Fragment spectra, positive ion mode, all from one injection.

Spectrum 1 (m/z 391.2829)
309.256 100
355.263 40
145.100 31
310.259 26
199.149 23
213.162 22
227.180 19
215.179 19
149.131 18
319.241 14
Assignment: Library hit: 12-Ketolithocholic acid; C24H38O4; [M+H]+; CC(CCC(=O)O)C1CCC2C3CCC4CC(O)CCC4(C)C3CC(=O)C12C. Belongs to Lipids and lipid-like molecules > Steroids and steroid derivatives. It comes off at 5.6 min.
Annotated peaks: 145.100 = C11H13+; 149.131 = C11H17+; 213.162 = C16H21+; 215.179 = C16H23+; 227.180 = C17H23+; 309.256 = C23H33+; 319.241 = C24H31+; 355.263 = C24H35O2+

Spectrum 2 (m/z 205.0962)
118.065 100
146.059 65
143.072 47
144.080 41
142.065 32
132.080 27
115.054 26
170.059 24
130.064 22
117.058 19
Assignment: [M+H]+, C11H12N2O2, OC(=O)C(N)Cc1c[nH]c2ccccc12, Tryptophan [level 2]. (Organoheterocyclic compounds > Indoles and derivatives). It comes off at 0.9 min.
Annotated peaks: 115.054 = C9H7+; 117.058 = C8H7N+•; 118.065 = C8H8N+; 130.064 = C9H8N+ indolylmethyl (quinolinium); 132.080 = C9H10N+; 142.065 = C10H8N+; 143.072 = C10H9N+•; 144.080 = C10H10N+; 146.059 = C9H8NO+; 170.059 = C11H8NO+

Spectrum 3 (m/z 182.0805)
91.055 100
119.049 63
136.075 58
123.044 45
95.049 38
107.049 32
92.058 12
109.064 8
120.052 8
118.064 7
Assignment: C9H11NO3, seen as [M+H]+. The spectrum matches Tyrosine, NC(Cc1ccc(O)cc1)C(=O)O (MSI level 2). Compound class: Carboxylic acids and derivatives. It comes off at 0.3 min.
Annotated peaks: 91.055 = C7H7+ benzyl/tropylium; 95.049 = C6H7O+; 107.049 = C7H7O+ hydroxybenzyl; 119.049 = C8H7O+; 123.044 = C7H7O2+; 136.075 = C8H10NO+ tyrosine immonium

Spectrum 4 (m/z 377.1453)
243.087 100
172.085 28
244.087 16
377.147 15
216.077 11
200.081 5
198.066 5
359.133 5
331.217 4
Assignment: Riboflavin, Cc1cc2nc3c(=O)[nH]c(=O)nc-3n(CC(O)C(O)C(O)CO)c2cc1C; C17H20N4O6, [M+H]+. No standard was run. Class: Pteridines and derivatives. It comes off at 2.8 min.
Annotated peaks: 172.085 = C10H10N3+; 198.066 = C11H8N3O+; 200.081 = C11H10N3O+; 216.077 = C11H10N3O2+; 244.087 = C16H10N3+; 359.133 = C17H19N4O5+; 377.147 = C17H21N4O6+ precursor
Candidates for C17H20N4O6 [M+H]+, with the chance of each: Riboflavin, Cc1cc2nc3c(=O)[nH]c(=O)nc-3n(CC(O)C(O)C(O)CO)c2cc1C, p=0.92; other, p=0.08

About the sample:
Source: Mus musculus
Mass spectrometer: impact
Extract: methanol-water (1:1)
Health: colorectal cancer
Material: caecum tissue
Method: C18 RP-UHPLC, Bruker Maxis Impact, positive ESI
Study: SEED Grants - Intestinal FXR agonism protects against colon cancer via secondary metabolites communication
